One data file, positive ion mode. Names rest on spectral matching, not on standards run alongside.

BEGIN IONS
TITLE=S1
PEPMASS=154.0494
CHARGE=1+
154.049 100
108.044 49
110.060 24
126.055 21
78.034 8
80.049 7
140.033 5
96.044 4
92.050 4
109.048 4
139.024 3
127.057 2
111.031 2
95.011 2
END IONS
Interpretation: Likely formula C7H7NO3 ([M+H]+, ion C7H8NO3+). Elutes at 0.6 min.
Peak assignments: m/z 78.034 C5H4N+ (loss of C2H4O3) | m/z 80.049 C5H6N+ (loss of C2H2O3) | m/z 92.050 C6H6N+ (loss of CH2O3) | m/z 96.044 C5H6NO+ (loss of C2H2O2) | m/z 108.044 C6H6NO+ (loss of CH2O2) | m/z 110.060 C6H8NO+ (loss of CO2) | m/z 126.055 C6H8NO2+ (loss of CO) | m/z 140.033 C6H6NO3+ (loss of CH2) | m/z 154.049 C7H8NO3+ (precursor)
Possible structures for C7H7NO3 [M+H]+ (probability): 1-Methyl-6-oxo-1,6-dihydropyridine-3-carboxylic acid, Cn1cc(C(=O)O)ccc1=O: 0.19 | something else: 0.81

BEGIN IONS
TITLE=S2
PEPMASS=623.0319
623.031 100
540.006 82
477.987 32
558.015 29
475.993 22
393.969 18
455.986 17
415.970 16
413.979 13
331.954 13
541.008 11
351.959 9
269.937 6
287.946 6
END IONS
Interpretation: No annotation. Elutes at 0.7 min.

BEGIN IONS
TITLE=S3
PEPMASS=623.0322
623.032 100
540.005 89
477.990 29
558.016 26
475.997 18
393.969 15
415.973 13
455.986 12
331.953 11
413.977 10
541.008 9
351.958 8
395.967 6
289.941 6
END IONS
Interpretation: Unassigned. Elutes at 1.3 min.

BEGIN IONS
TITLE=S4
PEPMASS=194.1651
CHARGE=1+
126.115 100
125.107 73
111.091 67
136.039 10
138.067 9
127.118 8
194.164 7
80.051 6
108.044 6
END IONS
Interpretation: The ion is C11H20N3+. Elutes at 1.4 min.
Peak assignments: m/z 111.091 C6H11N2+ (loss of C5H9N) | m/z 125.107 C7H13N2+ (loss of C4H7N) | m/z 194.164 C11H20N3+ (precursor)

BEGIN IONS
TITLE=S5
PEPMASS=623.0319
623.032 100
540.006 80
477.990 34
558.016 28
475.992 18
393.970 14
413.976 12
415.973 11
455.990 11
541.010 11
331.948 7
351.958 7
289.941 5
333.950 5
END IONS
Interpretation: Unassigned. Elutes at 1.9 min.

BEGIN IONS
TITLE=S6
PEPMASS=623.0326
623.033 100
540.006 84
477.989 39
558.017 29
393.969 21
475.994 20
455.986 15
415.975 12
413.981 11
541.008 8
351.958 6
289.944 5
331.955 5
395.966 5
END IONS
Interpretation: No confident match or formula. Elutes at 2.0 min.

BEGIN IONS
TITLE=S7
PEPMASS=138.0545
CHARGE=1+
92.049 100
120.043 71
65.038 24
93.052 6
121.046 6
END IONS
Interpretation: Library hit: 2-Aminobenzoic acid; C7H7NO2; [M+H]+; Nc1ccccc1C(=O)O. Ambiguous: 2-Pyridylacetic acid (O=C(O)Cc1ccccn1) fits too. Class: Benzenoids / Benzene and substituted derivatives. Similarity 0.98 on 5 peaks. Elutes at 2.1 min.
Peak assignments: m/z 65.038 C5H5+ (loss of C2H3NO2) | m/z 92.049 C6H6N+ (loss of CH2O2) | m/z 120.043 C7H6NO+ (loss of H2O)

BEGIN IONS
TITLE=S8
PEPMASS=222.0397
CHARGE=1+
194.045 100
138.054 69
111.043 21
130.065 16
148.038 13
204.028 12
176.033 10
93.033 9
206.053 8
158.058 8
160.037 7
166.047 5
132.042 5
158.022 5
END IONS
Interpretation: Likely formula C10H7NO5 ([M+H]+, ion C10H8NO5+). Elutes at 2.3 min.
Peak assignments: m/z 93.033 C6H5O+ | m/z 138.054 C7H8NO2+ (loss of C3O3) | m/z 148.038 C8H6NO2+ (loss of C2H2O3) | m/z 176.033 C9H6NO3+ (loss of CH2O2) | m/z 194.045 C9H8NO4+ (loss of CO) | m/z 204.028 C10H6NO4+ (loss of H2O)
Possible structures for C10H7NO5 [M+H]+ (probability): Pseudoverdin, O=CNc1cc2cc(O)c(O)cc2oc1=O: 0.42 | 6-amino-5,7,8-trihydroxynaphthalene-1,4-dione, Nc1c(O)c(O)c2c(c1O)C(=O)C=CC2=O: 0.13 | 2-amino-5,6,8-trihydroxynaphthalene-1,4-dione, NC1=CC(=O)c2c(O)c(O)cc(O)c2C1=O: 0.04 | something else: 0.41

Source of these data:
Species: Westerdykella centenaria
Acquired on: impact HD
Study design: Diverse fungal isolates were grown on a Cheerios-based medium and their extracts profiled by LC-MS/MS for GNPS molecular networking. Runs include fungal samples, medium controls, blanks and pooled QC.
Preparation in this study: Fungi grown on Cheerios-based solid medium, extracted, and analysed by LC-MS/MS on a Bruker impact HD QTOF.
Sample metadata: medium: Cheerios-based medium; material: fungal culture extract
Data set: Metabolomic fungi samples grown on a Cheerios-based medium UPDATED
